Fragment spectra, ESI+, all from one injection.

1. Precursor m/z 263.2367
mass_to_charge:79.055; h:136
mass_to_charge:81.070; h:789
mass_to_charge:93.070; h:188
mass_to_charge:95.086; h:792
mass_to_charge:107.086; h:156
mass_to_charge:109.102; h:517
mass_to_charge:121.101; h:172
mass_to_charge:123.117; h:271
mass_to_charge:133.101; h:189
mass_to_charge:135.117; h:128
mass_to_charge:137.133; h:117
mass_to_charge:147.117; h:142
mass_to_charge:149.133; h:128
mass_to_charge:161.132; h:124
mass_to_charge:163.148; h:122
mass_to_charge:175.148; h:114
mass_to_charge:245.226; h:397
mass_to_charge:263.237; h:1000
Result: The ion is C18H31O+. Confidence 1.00. Eluted at 10.8 min.
Fragment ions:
  263.237 C18H31O+ precursor
  245.226 C18H29+
  175.148 C13H19+
  163.148 C12H19+
  161.132 C12H17+
  149.133 C11H17+
  147.117 C11H15+
  137.133 C10H17+
  135.117 C10H15+
  133.101 C10H13+
  123.117 C9H15+
  121.101 C9H13+
  109.102 C8H13+
  107.086 C8H11+
  95.086 C7H11+
  93.070 C7H9+
  81.070 C6H9+
  79.055 C6H7+

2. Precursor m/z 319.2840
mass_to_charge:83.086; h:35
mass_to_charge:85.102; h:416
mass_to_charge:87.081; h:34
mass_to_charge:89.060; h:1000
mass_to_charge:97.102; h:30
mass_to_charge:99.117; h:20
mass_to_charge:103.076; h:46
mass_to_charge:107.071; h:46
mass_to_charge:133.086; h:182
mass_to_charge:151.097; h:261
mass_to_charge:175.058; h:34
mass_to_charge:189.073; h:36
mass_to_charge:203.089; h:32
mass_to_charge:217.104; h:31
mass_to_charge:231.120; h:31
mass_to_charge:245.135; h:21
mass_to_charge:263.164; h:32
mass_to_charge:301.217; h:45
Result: [M+H]+ of C18H38O4. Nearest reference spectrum Triethylene Glycol Monododecyl Ether, CCCCCCCCCCCCOCCOCCOCCO; the fit is partial, so an isomer is as likely. The spectrum does not place double bonds or branches. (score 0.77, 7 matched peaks). Eluted at 10.9 min.
Fragment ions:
  151.097 C6H15O4+
  107.071 C4H11O3+
  99.117 C7H15+
  97.102 C7H13+
  85.102 C6H13+

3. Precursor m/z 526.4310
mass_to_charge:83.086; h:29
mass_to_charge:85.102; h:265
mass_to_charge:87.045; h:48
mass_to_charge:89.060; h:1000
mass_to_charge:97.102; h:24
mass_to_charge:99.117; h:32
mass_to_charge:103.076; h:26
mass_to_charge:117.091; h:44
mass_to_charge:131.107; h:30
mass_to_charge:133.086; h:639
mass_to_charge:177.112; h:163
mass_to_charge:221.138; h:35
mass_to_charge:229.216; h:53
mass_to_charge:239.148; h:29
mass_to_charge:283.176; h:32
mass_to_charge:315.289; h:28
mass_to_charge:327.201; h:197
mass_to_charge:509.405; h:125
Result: Likely formula C27H56O8 ([M+NH4]+, ion C27H60NO8+). Class: Organooxygen compounds. Confidence 0.96. Eluted at 10.9 min.
Fragment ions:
  509.405 C27H57O8+
  327.201 C14H31O8+
  229.216 C14H29O2+
  117.091 C6H13O2+
  87.045 C4H7O2+
  85.102 C6H13+
Structure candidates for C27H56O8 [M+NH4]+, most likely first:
  19% CCCCCCCCCCCCCOCCOCCOCCOCCOCCOCCOCCO
  10% CCCCCCCCCCCC(C)OCCOCCOCCOCCOCCOCCOCCO (in silico)
  71% not listed

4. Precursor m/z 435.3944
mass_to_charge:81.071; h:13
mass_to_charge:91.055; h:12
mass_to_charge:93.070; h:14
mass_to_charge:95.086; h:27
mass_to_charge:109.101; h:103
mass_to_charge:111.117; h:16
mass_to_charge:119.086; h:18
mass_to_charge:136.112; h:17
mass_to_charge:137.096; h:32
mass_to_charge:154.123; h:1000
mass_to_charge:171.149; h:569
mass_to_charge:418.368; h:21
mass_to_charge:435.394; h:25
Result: The ion is C27H51N2O2+. Confidence 1.00. Eluted at 10.9 min.
Fragment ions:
  435.394 C27H51N2O2+ precursor
  171.149 C9H19N2O+
  154.123 C9H16NO+
  109.101 C8H13+

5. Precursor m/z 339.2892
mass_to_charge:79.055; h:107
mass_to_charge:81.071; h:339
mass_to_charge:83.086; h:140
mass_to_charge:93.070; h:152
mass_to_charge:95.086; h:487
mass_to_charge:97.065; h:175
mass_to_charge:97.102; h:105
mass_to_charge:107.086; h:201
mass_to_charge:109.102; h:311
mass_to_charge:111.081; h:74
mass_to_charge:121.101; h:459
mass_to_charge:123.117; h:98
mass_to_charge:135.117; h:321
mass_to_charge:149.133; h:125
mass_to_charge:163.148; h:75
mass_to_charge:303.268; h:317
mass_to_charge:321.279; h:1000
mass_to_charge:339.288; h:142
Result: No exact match. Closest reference: FA 20:2 ([M+H]+ 309.2788), shifted by +30.0106 (+CH2O). Likely C21H38O3, observed as [M+H]+. Treat the relationship as a lead only. Eluted at 11.0 min.
Fragment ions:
  339.288 C21H39O3+ precursor
  321.279 C21H37O2+
  163.148 C12H19+
  149.133 C11H17+
  135.117 C10H15+
  123.117 C9H15+
  121.101 C9H13+
  111.081 C7H11O+
  109.102 C8H13+
  107.086 C8H11+
  97.102 C7H13+
  97.065 C6H9O+
  95.086 C7H11+
  93.070 C7H9+
  83.086 C6H11+
  81.071 C6H9+
  79.055 C6H7+

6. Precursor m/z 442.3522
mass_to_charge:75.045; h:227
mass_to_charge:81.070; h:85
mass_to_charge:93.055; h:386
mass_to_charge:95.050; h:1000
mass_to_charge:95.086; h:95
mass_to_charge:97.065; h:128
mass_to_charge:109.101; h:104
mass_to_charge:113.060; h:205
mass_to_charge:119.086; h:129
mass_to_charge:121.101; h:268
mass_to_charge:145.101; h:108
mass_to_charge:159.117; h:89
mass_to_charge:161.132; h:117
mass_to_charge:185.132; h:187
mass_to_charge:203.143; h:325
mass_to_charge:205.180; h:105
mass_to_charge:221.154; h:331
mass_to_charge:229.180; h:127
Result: Likely formula C25H44O5 ([M+NH4]+, ion C25H48NO5+). Confidence 0.94. Eluted at 11.0 min.
Fragment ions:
  229.180 C13H25O3+
  221.154 C14H21O2+
  205.180 C11H25O3+
  203.143 C14H19O+
  185.132 C14H17+
  161.132 C12H17+
  159.117 C12H15+
  145.101 C11H13+
  121.101 C9H13+
  119.086 C9H11+
  113.060 C6H9O2+
  109.101 C8H13+
  97.065 C6H9O+
  95.086 C7H11+
  95.050 C6H7O+
  93.055 C3H9O3+
  81.070 C6H9+
  75.045 C3H7O2+

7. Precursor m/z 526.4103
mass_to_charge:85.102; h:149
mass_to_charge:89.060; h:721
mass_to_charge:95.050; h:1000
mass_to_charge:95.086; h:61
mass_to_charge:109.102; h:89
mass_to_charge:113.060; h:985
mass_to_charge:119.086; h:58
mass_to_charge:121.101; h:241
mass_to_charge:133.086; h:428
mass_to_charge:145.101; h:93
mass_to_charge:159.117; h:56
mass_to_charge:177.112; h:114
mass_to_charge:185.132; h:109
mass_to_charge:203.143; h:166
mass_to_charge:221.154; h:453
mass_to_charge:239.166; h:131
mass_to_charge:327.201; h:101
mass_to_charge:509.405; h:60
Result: Best ion formula, uncertain: C30H56NO6+. Confidence 0.79. Eluted at 11.0 min.
Fragment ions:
  239.166 C14H23O3+
  221.154 C14H21O2+
  203.143 C14H19O+
  185.132 C14H17+
  159.117 C12H15+
  145.101 C11H13+
  121.101 C9H13+
  119.086 C9H11+
  113.060 C6H9O2+
  109.102 C8H13+
  95.086 C7H11+
  95.050 C6H7O+
  85.102 C6H13+

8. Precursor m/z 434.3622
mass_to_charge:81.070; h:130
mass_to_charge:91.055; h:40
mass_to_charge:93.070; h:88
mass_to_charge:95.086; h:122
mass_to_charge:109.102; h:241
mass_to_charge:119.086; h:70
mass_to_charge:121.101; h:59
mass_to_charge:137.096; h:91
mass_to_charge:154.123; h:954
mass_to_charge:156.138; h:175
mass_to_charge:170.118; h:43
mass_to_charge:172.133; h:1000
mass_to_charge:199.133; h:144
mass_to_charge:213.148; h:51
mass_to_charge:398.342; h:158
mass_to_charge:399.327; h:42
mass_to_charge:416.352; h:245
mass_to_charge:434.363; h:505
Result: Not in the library, but it fragments like FA 18:2 amide of gamma-aminobutyric acid offset by +68.0626 = +C5H8. Formula C27H47NO3, [M+H]+. The scaffold is a hypothesis. Eluted at 11.1 min.
Fragment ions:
  434.363 C27H48NO3+ precursor
  172.133 C9H18NO2+
  154.123 C9H16NO+
  121.101 C9H13+
  119.086 C9H11+
  109.102 C8H13+
  95.086 C7H11+
  93.070 C7H9+
  91.055 C7H7+
  81.070 C6H9+

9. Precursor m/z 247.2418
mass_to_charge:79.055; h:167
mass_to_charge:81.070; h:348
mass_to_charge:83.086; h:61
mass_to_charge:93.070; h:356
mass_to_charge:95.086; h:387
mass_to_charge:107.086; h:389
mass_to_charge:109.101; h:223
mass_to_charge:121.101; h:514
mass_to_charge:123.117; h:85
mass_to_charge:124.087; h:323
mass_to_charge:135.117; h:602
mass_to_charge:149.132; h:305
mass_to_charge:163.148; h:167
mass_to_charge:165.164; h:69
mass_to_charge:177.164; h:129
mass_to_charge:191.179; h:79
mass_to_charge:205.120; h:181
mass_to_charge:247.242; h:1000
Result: The ion is C18H31+. Confidence 1.00. Eluted at 11.1 min.
Fragment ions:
  247.242 C18H31+ precursor
  191.179 C14H23+
  177.164 C13H21+
  165.164 C12H21+
  163.148 C12H19+
  149.132 C11H17+
  135.117 C10H15+
  123.117 C9H15+
  121.101 C9H13+
  109.101 C8H13+
  107.086 C8H11+
  95.086 C7H11+
  93.070 C7H9+
  83.086 C6H11+
  81.070 C6H9+
  79.055 C6H7+

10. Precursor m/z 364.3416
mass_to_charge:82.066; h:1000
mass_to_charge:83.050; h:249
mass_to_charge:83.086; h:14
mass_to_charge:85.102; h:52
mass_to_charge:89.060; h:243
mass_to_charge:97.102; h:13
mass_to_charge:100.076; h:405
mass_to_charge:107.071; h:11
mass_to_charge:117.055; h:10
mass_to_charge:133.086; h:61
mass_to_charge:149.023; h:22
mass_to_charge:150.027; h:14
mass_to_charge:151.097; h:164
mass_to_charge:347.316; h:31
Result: The ion is C20H46NO4+. Confidence 0.98. Eluted at 11.3 min.
Fragment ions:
  151.097 C6H15O4+
  85.102 C6H13+
  83.050 C5H7O+

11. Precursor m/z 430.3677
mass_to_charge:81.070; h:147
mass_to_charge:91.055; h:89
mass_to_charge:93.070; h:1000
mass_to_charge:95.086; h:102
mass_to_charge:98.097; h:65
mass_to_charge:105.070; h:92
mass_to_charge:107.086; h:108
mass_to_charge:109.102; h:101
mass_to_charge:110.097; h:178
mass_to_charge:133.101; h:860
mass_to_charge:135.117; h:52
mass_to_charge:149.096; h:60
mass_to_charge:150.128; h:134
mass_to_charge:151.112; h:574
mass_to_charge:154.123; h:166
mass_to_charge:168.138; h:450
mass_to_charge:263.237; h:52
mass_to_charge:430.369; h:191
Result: The ion is C28H48NO2+. Confidence 1.00. Eluted at 11.3 min.
Fragment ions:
  430.369 C28H48NO2+ precursor
  263.237 C18H31O+
  168.138 C10H18NO+
  154.123 C9H16NO+
  151.112 C10H15O+
  150.128 C10H16N+
  149.096 C10H13O+
  135.117 C10H15+
  133.101 C10H13+
  110.097 C7H12N+
  109.102 C8H13+
  107.086 C8H11+
  105.070 C8H9+
  98.097 C6H12N+
  95.086 C7H11+
  93.070 C7H9+
  91.055 C7H7+
  81.070 C6H9+

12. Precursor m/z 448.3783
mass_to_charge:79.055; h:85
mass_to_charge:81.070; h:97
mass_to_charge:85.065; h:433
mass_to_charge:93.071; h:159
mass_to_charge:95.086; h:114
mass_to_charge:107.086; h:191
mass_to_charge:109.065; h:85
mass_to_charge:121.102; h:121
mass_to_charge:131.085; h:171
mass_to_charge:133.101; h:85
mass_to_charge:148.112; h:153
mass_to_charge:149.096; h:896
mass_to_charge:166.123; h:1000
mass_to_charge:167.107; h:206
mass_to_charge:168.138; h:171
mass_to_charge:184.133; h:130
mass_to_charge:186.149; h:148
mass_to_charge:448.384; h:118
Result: The ion is C28H50NO3+. Confidence 0.99. Eluted at 11.4 min.
Fragment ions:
  448.384 C28H50NO3+ precursor
  186.149 C10H20NO2+
  184.133 C10H18NO2+
  168.138 C10H18NO+
  167.107 C10H15O2+
  166.123 C10H16NO+
  149.096 C10H13O+
  148.112 C10H14N+
  133.101 C10H13+
  131.085 C10H11+
  121.102 C9H13+
  109.065 C7H9O+
  107.086 C8H11+
  95.086 C7H11+
  93.071 C7H9+
  85.065 C5H9O+
  81.070 C6H9+
  79.055 C6H7+

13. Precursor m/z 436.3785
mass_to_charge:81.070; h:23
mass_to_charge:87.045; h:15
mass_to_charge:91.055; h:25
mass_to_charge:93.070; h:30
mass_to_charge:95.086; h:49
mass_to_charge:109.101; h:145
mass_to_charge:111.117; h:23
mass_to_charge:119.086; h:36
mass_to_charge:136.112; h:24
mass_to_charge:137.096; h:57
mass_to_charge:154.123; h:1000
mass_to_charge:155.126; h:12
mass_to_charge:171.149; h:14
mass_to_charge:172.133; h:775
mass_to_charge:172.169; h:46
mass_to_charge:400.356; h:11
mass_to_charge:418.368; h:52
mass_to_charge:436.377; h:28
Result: Likely formula C27H49NO3 ([M+H]+, ion C27H50NO3+). Confidence 0.93. Eluted at 11.4 min.
Fragment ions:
  436.377 C27H50NO3+ precursor
  418.368 C27H48NO2+
  172.169 C10H22NO+
  172.133 C9H18NO2+
  154.123 C9H16NO+
  137.096 C9H13O+
  109.101 C8H13+
  95.086 C7H11+

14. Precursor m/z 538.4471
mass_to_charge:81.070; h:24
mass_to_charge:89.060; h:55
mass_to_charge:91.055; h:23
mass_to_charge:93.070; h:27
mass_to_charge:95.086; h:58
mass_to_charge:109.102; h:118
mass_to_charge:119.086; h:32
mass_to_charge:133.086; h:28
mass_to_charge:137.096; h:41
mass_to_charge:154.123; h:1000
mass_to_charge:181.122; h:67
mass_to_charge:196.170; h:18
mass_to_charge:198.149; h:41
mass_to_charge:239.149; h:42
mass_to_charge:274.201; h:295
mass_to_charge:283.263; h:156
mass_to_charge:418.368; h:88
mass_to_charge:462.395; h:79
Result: Likely formula C32H59NO5 ([M+H]+, ion C32H60NO5+). Confidence 0.96. Eluted at 11.4 min.
Fragment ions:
  462.395 C29H52NO3+
  418.368 C27H48NO2+
  274.201 C14H28NO4+
  198.149 C11H20NO2+
  181.122 C11H17O2+
  154.123 C9H16NO+
  137.096 C9H13O+
  109.102 C8H13+
  95.086 C7H11+
Structure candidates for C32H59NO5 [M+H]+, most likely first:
  16% CCCCCCCCC=CCCCCCCCC(=O)NCC1(CC(=O)OCCOCCOC)CCCCC1 (in silico)
  84% not listed

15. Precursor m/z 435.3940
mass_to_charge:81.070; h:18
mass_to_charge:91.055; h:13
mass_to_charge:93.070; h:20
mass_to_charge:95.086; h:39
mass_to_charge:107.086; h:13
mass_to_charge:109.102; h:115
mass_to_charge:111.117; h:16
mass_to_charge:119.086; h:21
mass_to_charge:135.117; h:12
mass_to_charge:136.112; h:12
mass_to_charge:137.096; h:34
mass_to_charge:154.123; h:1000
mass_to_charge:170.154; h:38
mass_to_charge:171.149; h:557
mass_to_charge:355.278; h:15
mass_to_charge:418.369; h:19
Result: The ion is C27H51N2O2+. Confidence 1.00. Eluted at 11.4 min.
Fragment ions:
  171.149 C9H19N2O+
  154.123 C9H16NO+
  109.102 C8H13+

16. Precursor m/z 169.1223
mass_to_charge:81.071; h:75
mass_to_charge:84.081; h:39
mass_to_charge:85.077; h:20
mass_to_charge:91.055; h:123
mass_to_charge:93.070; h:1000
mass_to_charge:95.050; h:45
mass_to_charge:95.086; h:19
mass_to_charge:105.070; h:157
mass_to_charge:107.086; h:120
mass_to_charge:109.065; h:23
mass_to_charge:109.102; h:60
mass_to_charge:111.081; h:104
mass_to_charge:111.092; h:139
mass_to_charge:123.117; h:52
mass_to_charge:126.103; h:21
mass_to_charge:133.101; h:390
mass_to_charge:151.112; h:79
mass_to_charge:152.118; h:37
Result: Likely formula C10H16O2 ([M+H]+, ion C10H17O2+). Confidence 0.92. Eluted at 11.5 min.
Fragment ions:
  151.112 C10H15O+
  133.101 C10H13+
  123.117 C9H15+
  111.081 C7H11O+
  109.102 C8H13+
  107.086 C8H11+
  105.070 C8H9+
  95.050 C6H7O+
  93.070 C7H9+
  91.055 C7H7+
  81.071 C6H9+

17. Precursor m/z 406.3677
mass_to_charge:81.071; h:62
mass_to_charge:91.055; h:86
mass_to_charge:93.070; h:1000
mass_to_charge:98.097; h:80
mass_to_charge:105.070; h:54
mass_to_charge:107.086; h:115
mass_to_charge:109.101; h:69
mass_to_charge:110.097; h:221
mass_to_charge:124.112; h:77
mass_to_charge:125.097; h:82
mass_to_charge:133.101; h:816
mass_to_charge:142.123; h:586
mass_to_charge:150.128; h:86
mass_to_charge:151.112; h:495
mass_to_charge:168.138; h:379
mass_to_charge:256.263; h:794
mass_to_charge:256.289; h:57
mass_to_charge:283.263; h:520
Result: The ion is C26H48NO2+. Confidence 0.96. Eluted at 11.6 min.
Fragment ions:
  256.263 C16H34NO+
  168.138 C10H18NO+
  151.112 C10H15O+
  150.128 C10H16N+
  142.123 C8H16NO+
  133.101 C10H13+
  125.097 C8H13O+
  124.112 C8H14N+
  110.097 C7H12N+
  109.101 C8H13+
  107.086 C8H11+
  105.070 C8H9+
  98.097 C6H12N+
  93.070 C7H9+
  91.055 C7H7+
  81.071 C6H9+

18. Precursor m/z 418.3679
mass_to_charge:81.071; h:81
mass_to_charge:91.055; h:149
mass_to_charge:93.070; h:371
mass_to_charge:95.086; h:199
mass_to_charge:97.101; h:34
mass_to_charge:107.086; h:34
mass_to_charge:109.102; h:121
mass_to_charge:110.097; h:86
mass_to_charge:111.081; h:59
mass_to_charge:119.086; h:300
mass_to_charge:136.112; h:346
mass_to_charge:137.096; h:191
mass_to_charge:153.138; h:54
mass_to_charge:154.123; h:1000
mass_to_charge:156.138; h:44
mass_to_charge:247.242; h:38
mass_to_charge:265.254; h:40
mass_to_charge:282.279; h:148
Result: Best ion formula, uncertain: C27H48NO2+. Confidence 0.60. Eluted at 11.6 min.
Fragment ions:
  156.138 C9H18NO+
  154.123 C9H16NO+
  137.096 C9H13O+
  136.112 C9H14N+
  119.086 C9H11+
  111.081 C7H11O+
  110.097 C7H12N+
  109.102 C8H13+
  95.086 C7H11+
  93.070 C7H9+
  91.055 C7H7+
  81.071 C6H9+

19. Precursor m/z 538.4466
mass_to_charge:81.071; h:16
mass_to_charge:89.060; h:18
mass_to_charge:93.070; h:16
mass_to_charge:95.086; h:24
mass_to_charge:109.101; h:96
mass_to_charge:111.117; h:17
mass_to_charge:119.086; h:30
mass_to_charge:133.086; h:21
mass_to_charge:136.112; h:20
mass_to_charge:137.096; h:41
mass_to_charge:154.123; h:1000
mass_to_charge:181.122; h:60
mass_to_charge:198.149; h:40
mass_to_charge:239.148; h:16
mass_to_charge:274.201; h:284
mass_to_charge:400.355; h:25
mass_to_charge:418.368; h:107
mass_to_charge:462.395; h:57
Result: Likely formula C32H59NO5 ([M+H]+, ion C32H60NO5+). Confidence 0.98. Eluted at 11.8 min.
Fragment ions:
  462.395 C29H52NO3+
  418.368 C27H48NO2+
  274.201 C14H28NO4+
  181.122 C11H17O2+
  154.123 C9H16NO+
  137.096 C9H13O+
  109.101 C8H13+
Structure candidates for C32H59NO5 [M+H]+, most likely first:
  16% CCCCCCCCC=CCCCCCCCC(=O)NCC1(CC(=O)OCCOCCOC)CCCCC1 (in silico)
  84% not listed

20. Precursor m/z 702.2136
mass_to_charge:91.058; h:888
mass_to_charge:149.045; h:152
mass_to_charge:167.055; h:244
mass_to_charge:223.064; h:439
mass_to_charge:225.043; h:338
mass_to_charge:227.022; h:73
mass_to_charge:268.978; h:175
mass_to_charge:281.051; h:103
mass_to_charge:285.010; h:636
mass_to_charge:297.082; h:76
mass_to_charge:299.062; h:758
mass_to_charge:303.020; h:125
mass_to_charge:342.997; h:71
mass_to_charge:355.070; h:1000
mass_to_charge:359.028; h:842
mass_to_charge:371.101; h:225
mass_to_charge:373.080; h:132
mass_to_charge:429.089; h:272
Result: Unknown. Eluted at 11.8 min.

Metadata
Source given for the study: environmental samples
MS platform: Q Exactive
Preparation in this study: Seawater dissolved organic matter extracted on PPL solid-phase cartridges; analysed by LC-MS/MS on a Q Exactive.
Setting: coastal survey (MBHUI)
Material: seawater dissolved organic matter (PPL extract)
Extract: PPL solid phase extraction
Project: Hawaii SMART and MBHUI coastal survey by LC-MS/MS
